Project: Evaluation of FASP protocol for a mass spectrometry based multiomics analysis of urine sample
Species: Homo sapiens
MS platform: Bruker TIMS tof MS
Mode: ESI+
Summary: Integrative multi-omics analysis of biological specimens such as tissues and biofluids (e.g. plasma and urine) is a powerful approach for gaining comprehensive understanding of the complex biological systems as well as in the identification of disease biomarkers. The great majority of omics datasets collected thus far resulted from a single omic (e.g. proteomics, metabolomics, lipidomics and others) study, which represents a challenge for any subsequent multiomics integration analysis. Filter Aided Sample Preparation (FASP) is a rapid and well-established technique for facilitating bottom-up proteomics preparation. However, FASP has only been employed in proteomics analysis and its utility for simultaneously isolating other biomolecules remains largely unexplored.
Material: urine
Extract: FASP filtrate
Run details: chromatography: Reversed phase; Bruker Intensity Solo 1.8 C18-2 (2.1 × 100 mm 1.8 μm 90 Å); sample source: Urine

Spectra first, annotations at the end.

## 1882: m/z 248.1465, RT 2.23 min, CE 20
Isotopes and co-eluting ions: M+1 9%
> 43.017 24 [C2H3O+]
> 44.048 12 [C2H6N+]
> 44.994 11
> 45.033 43 [C2H5O+]
> 45.057 9
> 55.017 13 [C3H3O+]
> 55.054 35 [C4H7+]
> 56.048 20 [C3H6N+]
> 57.032 14 [C3H5O+]
> 58.064 9 [C3H8N+]
> 60.080 38 [C3H10N+]
> 69.032 11 [C4H5O+]
> 82.027 9 [C4H4NO+]
> 84.081 27 [C5H10N+]
> 85.027 100 [C4H5O2+]
> 85.083 8
> 130.050 8 [C5H8NO3+]
> 130.084 9 [C6H12NO2+]
> 140.016 29
> 186.018 20
> 186.037 9
> 248.147 25 [C11H22NO5+ precursor]
## 1966: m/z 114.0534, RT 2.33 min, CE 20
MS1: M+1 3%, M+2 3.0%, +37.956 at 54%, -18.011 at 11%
> 41.038 100 [C3H5+]
> 41.940 7
> 44.049 90 [C2H6N+]
> 58.027 35 [C2H4NO+]
> 62.971 7
> 63.890 7
> 68.048 44 [C4H6N+]
> 68.996 33 [C3HO2+]
> 90.943 7
## 1998: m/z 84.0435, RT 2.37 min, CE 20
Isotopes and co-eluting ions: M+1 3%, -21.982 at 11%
> 41.038 100 [C3H5+]
> 42.033 51 [C2H4N+]
> 56.049 67 [C3H6N+]
> 61.022 6
> 69.061 9
> 76.026 6
> 82.064 38
> 84.042 37 [C4H6NO+ precursor]
## 2085: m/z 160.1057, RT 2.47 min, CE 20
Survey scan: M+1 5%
> 43.017 33 [C2H3O+]
> 43.029 68
> 55.053 100 [C4H7+]
> 59.048 25 [C3H7O+]
> 60.055 39
> 71.034 4
> 76.952 4
> 83.048 25 [C5H7O+]
> 100.075 22 [C5H10NO+]
> 101.060 19 [C5H9O2+]
## 2535: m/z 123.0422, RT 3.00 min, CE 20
> 40.988 6
> 41.039 19 [C3H5+]
> 50.016 7
> 51.022 63 [C4H3+]
> 53.001 7 [C3HO+]
> 53.038 100 [C4H5+]
> 67.053 7 [C5H7+]
> 78.040 6
> 81.031 8
## 2570: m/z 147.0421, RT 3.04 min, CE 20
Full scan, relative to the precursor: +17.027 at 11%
> 51.021 91 [C4H3+]
> 60.044 95
> 63.021 23
> 65.039 100 [C5H5+]
> 91.053 98 [C7H7+]
## 2620: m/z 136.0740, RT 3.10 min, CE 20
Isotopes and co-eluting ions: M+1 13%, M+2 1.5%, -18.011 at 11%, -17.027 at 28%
> 41.037 7 [C3H5+]
> 43.017 14 [C2H3O+]
> 50.014 6
> 53.039 35 [C4H5+]
> 53.995 9 [C2NO+]
> 55.019 6 [C3H3O+]
> 55.028 12
> 65.036 34
> 77.037 8 [C6H5+]
> 91.053 100 [C7H7+]
> 94.039 10
> 107.048 35 [C7H7O+]
> 118.062 7
> 119.047 14 [C8H7O+]
> 120.049 7
## 2644: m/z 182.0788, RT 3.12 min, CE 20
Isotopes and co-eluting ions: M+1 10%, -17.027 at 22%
> 42.035 15 [C2H4N+]
> 43.017 21 [C2H3O+]
> 51.023 26 [C4H3+]
> 53.002 13 [C3HO+]
> 53.038 57 [C4H5+]
> 57.035 11
> 65.038 62 [C5H5+]
> 66.041 10
> 77.038 32 [C6H5+]
> 80.049 11 [C5H6N+]
> 91.054 37 [C7H7+]
> 95.047 10 [C6H7O+]
> 96.051 13
> 105.044 9
> 107.048 11 [C7H7O+]
> 109.074 12
> 119.048 23 [C8H7O+]
> 123.044 100 [C7H7O2+]
> 136.074 76 [C8H10NO+]
> 137.079 11
> 147.041 29
> 165.053 25 [C9H9O3+]
## 2718: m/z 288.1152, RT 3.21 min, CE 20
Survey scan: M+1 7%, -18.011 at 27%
> 42.034 12 [C2H4N+]
> 43.018 9 [C2H3O+]
> 43.055 6 [C3H7+]
> 44.021 5
> 56.049 15 [C3H6N+]
> 58.065 12 [C3H8N+]
> 70.027 10 [C3H4NO+]
> 70.064 100 [C4H8N+]
> 71.068 16
> 73.038 5 [C2H5N2O+]
> 74.024 6 [C2H4NO2+]
> 85.028 8 [C4H5O2+]
> 110.068 5
> 116.069 43 [C5H10NO2+]
> 127.047 7
> 137.068 8
> 144.100 5 [C7H14NO2+]
> 145.060 10 [C5H9N2O3+]
> 173.089 22
> 174.095 6
> 207.110 5
> 224.102 6 [C10H14N3O3+]
## 2831: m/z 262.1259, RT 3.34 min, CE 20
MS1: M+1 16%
> 42.034 17 [C2H4N+]
> 43.018 20 [C2H3O+]
> 44.051 12 [C2H6N+]
> 45.033 33 [C2H5O+]
> 45.058 12
> 55.055 13 [C4H7+]
> 56.049 17 [C3H6N+]
> 60.081 100 [C3H10N+]
> 67.934 13
> 72.081 13 [C4H10N+]
> 84.082 12
> 85.027 48 [C4H5O2+]
> 112.989 10
> 114.064 36
> 115.067 16
> 137.076 13
> 150.971 15
> 153.040 14 [C4H9O6+]
> 172.060 12 [C7H10NO4+]
> 185.040 10
> 218.063 22 [C8H12NO6+]
> 262.126 51 [C11H20NO6+ precursor]
## 2895: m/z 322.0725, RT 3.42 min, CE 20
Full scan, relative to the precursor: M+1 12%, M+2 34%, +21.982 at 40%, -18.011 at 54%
> 41.038 14 [C3H5+]
> 43.017 28 [C2H3O+]
> 56.049 100 [C3H6N+]
> 67.017 16 [C4H3O+]
> 68.996 18 [C3HO2+]
> 84.044 69 [C4H6NO+]
> 85.027 9 [C4H5O2+]
> 120.043 12 [C7H6NO+]
> 130.048 18 [C5H8NO3+]
> 138.016 8 [C6H4NO3+]
> 148.038 46 [C8H6NO2+]
> 152.033 16 [C7H6NO3+]
> 166.049 8 [C8H8NO3+]
> 174.038 22 [C6H8NO5+]
> 176.032 21 [C9H6NO3+]
> 194.042 57 [C9H8NO4+]
> 195.047 9
> 212.053 92 [C9H10NO5+]
> 222.037 26 [C10H8NO5+]
> 240.048 37 [C10H10NO6+]
> 258.058 33 [C10H12NO7+]
> 276.069 11 [C10H14NO8+]
## 3034: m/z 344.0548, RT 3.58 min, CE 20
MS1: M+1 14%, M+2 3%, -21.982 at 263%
> 44.050 55 [C2H6N+]
> 53.003 50 [C3HO+]
> 57.056 44
> 57.070 61 [C4H9+]
> 95.012 38
> 136.068 56
> 146.973 48
> 148.038 43
> 149.041 62
> 150.091 100
> 151.015 44
> 152.033 95
> 156.061 52 [C5H11NNaO3+]
> 167.029 83 [C6H8NaO4+]
> 168.100 68
> 169.060 97 [C10H10NaO+]
> 170.041 90 [C5H9NNaO4+]
> 171.046 38
> 211.141 38
> 215.015 80 [C6H8NaO7+]
> 216.018 39
> 344.055 57 [C11H15NNaO10+ precursor]
## 3157: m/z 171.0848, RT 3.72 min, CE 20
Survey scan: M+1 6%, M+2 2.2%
> 42.033 46 [C2H4N+]
> 42.041 16
> 43.029 100
> 45.049 13
> 46.064 16 [C2H8N+]
> 56.037 15
> 56.047 23 [C3H6N+]
> 57.043 19 [C2H5N2+]
> 57.899 5
> 59.059 18 [C2H7N2+]
> 67.054 11
> 69.044 14 [C3H5N2+]
> 70.064 11 [C4H8N+]
> 80.023 16 [C3H2N3+]
> 83.062 15
> 110.031 21
> 126.140 11
> 136.062 18
> 139.036 10
> 156.061 81
> 157.066 13
> 171.087 17 [C6H11N4O2+ precursor]
## 3378: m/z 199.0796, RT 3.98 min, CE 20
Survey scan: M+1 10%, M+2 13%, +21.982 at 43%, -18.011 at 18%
> 42.035 17 [C2H4N+]
> 43.029 37
> 45.044 15
> 56.036 5
> 57.070 11 [C4H9+]
> 58.051 17
> 83.024 14 [C3H3N2O+]
> 83.057 23
> 139.035 15
> 153.067 11
> 156.063 86
> 157.068 9
> 171.086 100 [C6H11N4O2+]
## 3491: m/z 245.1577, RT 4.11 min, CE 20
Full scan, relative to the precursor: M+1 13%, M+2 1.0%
> 41.039 17 [C3H5+]
> 43.017 34 [C2H3O+]
> 43.054 12 [C3H7+]
> 44.049 18 [C2H6N+]
> 56.049 15 [C3H6N+]
> 57.044 10 [C2H5N2+]
> 60.044 15 [C2H6NO+]
> 70.064 100 [C4H8N+]
> 71.048 12 [C4H7O+]
> 71.060 64 [C3H7N2+]
> 73.084 9
> 114.090 11 [C6H12NO+]
> 115.085 20 [C5H11N2O+]
> 116.068 19
> 139.086 10 [C7H11N2O+]
> 157.096 13 [C7H13N2O2+]
> 158.078 63
> 172.107 16 [C7H14N3O2+]
> 175.105 48 [C7H15N2O3+]
> 203.147 30 [C8H19N4O2+]
> 214.116 28 [C9H16N3O3+]
> 245.157 64 [C10H21N4O3+ precursor]
## 3492: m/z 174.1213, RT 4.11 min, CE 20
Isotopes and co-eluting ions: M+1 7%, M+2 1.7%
> 41.040 8 [C3H5+]
> 42.033 9 [C2H4N+]
> 43.018 57 [C2H3O+]
> 44.021 9
> 44.049 45 [C2H6N+]
> 44.996 10 [CHO2+]
> 45.033 35 [C2H5O+]
> 51.027 5
> 53.041 7
> 56.048 6 [C3H6N+]
> 57.044 100 [C2H5N2+]
> 58.047 13
> 63.022 5 [C5H3+]
> 68.049 4 [C4H6N+]
> 71.060 38 [C3H7N2+]
> 104.049 6
> 125.069 4
> 130.064 8
> 146.059 4
> 147.099 5
> 158.061 6
> 174.124 8 [C7H16N3O2+ precursor]
## 3687: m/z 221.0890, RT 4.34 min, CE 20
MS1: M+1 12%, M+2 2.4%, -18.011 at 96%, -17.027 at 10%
> 44.048 7 [C2H6N+]
> 51.022 5 [C4H3+]
> 53.039 23 [C4H5+]
> 57.033 17 [C3H5O+]
> 73.030 4
> 77.037 7 [C6H5+]
> 85.026 9 [C4H5O2+]
> 104.048 16 [C7H6N+]
> 127.037 6 [C6H7O3+]
> 128.049 5 [C9H6N+]
> 130.063 100 [C9H8N+]
> 131.067 6
> 132.042 45 [C8H6NO+]
> 133.047 8
> 145.048 12
> 148.072 5
> 157.075 38 [C10H9N2+]
> 158.058 63 [C10H8NO+]
> 175.085 53 [C10H11N2O+]
> 176.068 7
> 203.079 5 [C11H11N2O2+]
> 204.063 9 [C11H10NO3+]
## 3690: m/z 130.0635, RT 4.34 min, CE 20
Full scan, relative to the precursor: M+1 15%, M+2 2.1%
> 41.040 10 [C3H5+]
> 44.013 6
> 51.022 100 [C4H3+]
> 53.039 13 [C4H5+]
> 130.064 86 [C9H8N+ precursor]
## 3847: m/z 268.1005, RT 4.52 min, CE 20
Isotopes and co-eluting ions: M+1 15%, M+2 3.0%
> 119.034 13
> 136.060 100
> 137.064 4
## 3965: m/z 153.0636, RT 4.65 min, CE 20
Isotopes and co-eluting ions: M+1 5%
> 41.026 5
> 41.038 6 [C3H5+]
> 42.034 17 [C2H4N+]
> 44.012 19 [CH2NO+]
> 50.014 5
> 51.022 35 [C4H3+]
> 52.017 4 [C3H2N+]
> 52.025 5
> 53.038 27 [C4H5+]
> 54.034 5 [C3H4N+]
> 58.028 3 [C2H4NO+]
> 67.041 14
> 69.034 3 [C4H5O+]
> 70.028 13 [C3H4NO+]
> 80.050 4 [C5H6N+]
> 82.063 5 [C5H8N+]
> 84.044 5 [C4H6NO+]
> 92.048 4 [C6H6N+]
> 108.042 13
> 110.059 17 [C6H8NO+]
> 126.055 5 [C6H8NO2+]
> 153.064 100 [C7H9N2O2+ precursor]
## 4011: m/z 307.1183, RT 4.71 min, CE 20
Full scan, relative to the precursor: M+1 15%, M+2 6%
> 42.033 55 [C2H4N+]
> 43.017 20 [C2H3O+]
> 55.054 9 [C4H7+]
> 57.033 10 [C3H5O+]
> 58.064 5 [C3H8N+]
> 65.039 8 [C5H5+]
> 80.043 6
> 85.027 9 [C4H5O2+]
> 93.050 5
> 101.058 9
> 113.028 12
> 122.070 100 [C6H8N3+]
> 126.035 8 [C6H8NS+]
> 144.046 54 [C6H10NOS+]
> 153.065 24 [C7H9N2O2+]
> 154.067 14 [C8H12NS+]
> 155.071 8
> 164.080 99 [C8H10N3O+]
> 165.083 18
> 185.078 63
> 244.151 33
> 245.156 8
## 4070: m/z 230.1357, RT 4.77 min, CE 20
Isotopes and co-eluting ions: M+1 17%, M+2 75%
> 41.038 30 [C3H5+]
> 42.034 33 [C2H4N+]
> 43.017 12 [C2H3O+]
> 53.001 10 [C3HO+]
> 54.034 12 [C3H4N+]
> 54.041 8
> 55.053 11 [C4H7+]
> 56.048 58 [C3H6N+]
> 57.069 9 [C4H9+]
> 60.080 47 [C3H10N+]
> 65.037 9 [C5H5+]
> 69.032 20 [C4H5O+]
> 84.080 47 [C5H10N+]
> 85.028 100 [C4H5O2+]
> 86.060 9 [C4H8NO+]
> 86.092 11
> 127.085 25
> 128.069 13 [C6H10NO2+]
> 145.100 8
> 171.061 17
> 173.088 27
> 230.137 10 [C11H20NO4+ precursor]
## 4087: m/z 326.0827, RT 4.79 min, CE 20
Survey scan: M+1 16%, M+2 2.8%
> 121.027 4 [C7H5O2+]
> 122.059 14 [C7H8NO+]
> 132.042 6 [C8H6NO+]
> 133.027 6 [C8H5O2+]
> 150.053 100 [C8H8NO2+]
> 151.057 7
> 326.083 18 [C14H16NO8+ precursor]
## 4112: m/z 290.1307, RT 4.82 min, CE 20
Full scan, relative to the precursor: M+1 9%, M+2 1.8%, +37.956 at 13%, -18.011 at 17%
> 43.018 15 [C2H3O+]
> 44.020 3
> 46.028 7 [CH4NO+]
> 53.038 6 [C4H5+]
> 55.053 18 [C4H7+]
> 56.049 5 [C3H6N+]
> 70.028 25 [C3H4NO+]
> 72.080 100 [C4H10N+]
> 73.083 3
> 74.023 11 [C2H4NO2+]
> 100.037 4
> 115.037 3
> 118.085 21 [C5H12NO2+]
> 127.048 7 [C5H7N2O2+]
> 129.100 6 [C6H13N2O+]
> 145.059 16 [C5H9N2O3+]
> 173.054 7 [C6H9N2O4+]
> 175.106 14 [C7H15N2O3+]
> 226.116 27 [C10H16N3O3+]
## 4120: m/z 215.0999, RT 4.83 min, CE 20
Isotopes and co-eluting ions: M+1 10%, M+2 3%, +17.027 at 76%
> 41.039 14 [C3H5+]
> 42.034 13 [C2H4N+]
> 43.018 44 [C2H3O+]
> 43.041 8
> 43.053 9 [C3H7+]
> 44.014 5 [CH2NO+]
> 44.048 7 [C2H6N+]
> 55.054 10 [C4H7+]
> 56.049 100 [C3H6N+]
> 58.065 9 [C3H8N+]
> 67.053 12 [C5H7+]
> 70.064 11 [C4H8N+]
> 72.080 7 [C4H10N+]
> 82.064 5 [C5H8N+]
> 84.080 70 [C5H10N+]
> 98.060 8 [C5H8NO+]
> 100.074 6 [C5H10NO+]
> 124.018 5
> 127.085 38 [C6H11N2O+]
> 128.068 31
> 150.105 5
> 186.054 5

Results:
1882 (248.1465): [M+H]+ of CAR 4:0;O, C11H21NO5 (rule-based lipid annotation). The places of the oxygens and of any double bond are not determined.
1966 (114.0534): Ion C5H8NO2+, likely [M+H]+ of C5H7NO2; structure open.
1998 (84.0435): Ion formula C4H6NO+; adduct and structure open.
2085 (160.1057): Ion C6H14N3O2+, likely [M+H]+ of C6H13N3O2; structure open.
Candidates for C6H13N3O2 [M+H]+, with the chance of each: 0.29 delta-guanidinovaleric acid, N=C(N)NCCCCC(=O)O; 0.71 other
2535 (123.0422): Ion formula C7H7O2+; adduct and structure open.
2570 (147.0421): Ion formula C9H7O2+; adduct and structure open.
2620 (136.0740): Ion formula C8H10NO+; adduct and structure open.
2644 (182.0788): Best ion formula, uncertain: C9H12NO3+.
2718 (288.1152): Ion C11H18N3O6+, likely [M+H]+ of C11H17N3O6; structure open.
Candidates for C11H17N3O6 [M+H]+, with the chance of each: 0.22 Asp-Gly-Pro, NC(CC(=O)O)C(=O)NCC(=O)N1CCCC1C(=O)O; 0.14 NC(CC(=O)NCC(=O)N1CCCC1C(=O)O)C(=O)O (in silico); 0.64 other
2831 (262.1259): Lipid: CAR 4:1;O2 (C11H19NO6, [M+H]+). Only the carbons, unsaturation and extra oxygens of the chain are known.
2895 (322.0725): Ion C11H16NO10+, likely [M+H]+ of C11H15NO10; structure open. Class: Carboxylic acids and derivatives.
Candidates for C11H15NO10 [M+H]+, with the chance of each: 0.10 O=C(O)CCC(NC(=O)CC(O)(CC(=O)O)C(=O)O)C(=O)O; 0.07 O=C(O)CCC(NC(=O)C(O)(CC(=O)O)CC(=O)O)C(=O)O; 0.83 other
3034 (344.0548): Ion C11H15NNaO10+, likely [M+Na]+ of C11H15NO10; structure open. Class: Carboxylic acids and derivatives. This ion alone may not settle the call.
3157 (171.0848): Ion formula C6H11N4O2+; adduct and structure open. Class: Diazines.
3378 (199.0796): Ion C7H11N4O3+, likely [M+H]+ of C7H10N4O3; structure open.
Candidates for C7H10N4O3 [M+H]+, with the chance of each: 0.10 N-(2-amino-4,6-dimethoxypyrimidin-5-yl)formamide, COc1nc(N)nc(OC)c1NC=O; 0.03 6-Amino-5-(N-methylformylamino)-1-methyluracil, CN(C=O)c1c(N)n(C)c(=O)[nH]c1=O; 0.87 other
3491 (245.1577): Ion C10H21N4O3+, likely [M+H]+ of C10H20N4O3; structure open. Class: Carboxylic acids and derivatives.
Candidates for C10H20N4O3 [M+H]+, with the chance of each: 0.21 CN=C(NC)NCCCC(NC(C)=O)C(=O)O (in silico); 0.79 other
3492 (174.1213): Ion formula C7H16N3O2+; adduct and structure open.
3687 (221.0890): Ion C11H13N2O3+, likely [M+H]+ of C11H12N2O3; structure open. Class: Indoles and derivatives.
Candidates for C11H12N2O3 [M+H]+, with the chance of each: 0.39 Oxindolylalanine, NC(CC1C(=O)Nc2ccccc21)C(=O)O; 0.05 2-amino-3-(3-hydroxyindol-3-yl)propanoic acid, NC(CC1(O)C=Nc2ccccc21)C(=O)O; 0.04 2-(3-amino-2-oxo-3,4-dihydro-1H-quinolin-4-yl)acetic acid, NC1C(=O)Nc2ccccc2C1CC(=O)O; 0.03 NC1CC2(O)C(O)c3ccccc3N2C1=O (in silico); 0.49 other
3690 (130.0635): Ion formula C9H8N+; adduct and structure open.
3847 (268.1005): Ion formula C10H14N5O4+; adduct and structure open. Class: Purine nucleosides.
3965 (153.0636): C7H8N2O2, seen as [M+H]+; assigned to N1-Methyl-2-pyridone-5-carboxamide, Cn1cc(C(N)=O)ccc1=O.
Candidates for C7H8N2O2 [M+H]+, with the chance of each: 0.97 N1-Methyl-2-pyridone-5-carboxamide, Cn1cc(C(N)=O)ccc1=O; 0.03 other
4011 (307.1183): Ion C14H19N4O2S+, likely [M]+ of C14H19N4O2S; structure open. Class: Diazines.
Candidates for C14H19N4O2S [M]+, with the chance of each: 0.13 CC(=O)Nc1nc(C)ncc1C[n+]1csc(CCO)c1C (in silico); 0.08 CC(=O)OCCc1sc[n+](Cc2cnc(C)nc2N)c1C; 0.79 other
4070 (230.1357): Ion formula C11H20NO4+; adduct and structure open.
4087 (326.0827): Ion C14H16NO8+, likely [M+H]+ of C14H15NO8; structure open. Class: Organooxygen compounds.
4112 (290.1307): Ion C11H20N3O6+, likely [M+H]+ of C11H19N3O6; structure open.
Candidates for C11H19N3O6 [M+H]+, with the chance of each: 0.09 Asp-Gly-Val, CC(C)C(NC(=O)CNC(=O)C(N)CC(=O)O)C(=O)O; 0.05 CC(C)C(NC(=O)CNC(=O)CC(N)C(=O)O)C(=O)O (in silico); 0.86 other
4120 (215.0999): Ion formula C9H15N2O4+; adduct and structure open. Class: Carboxylic acids and derivatives.
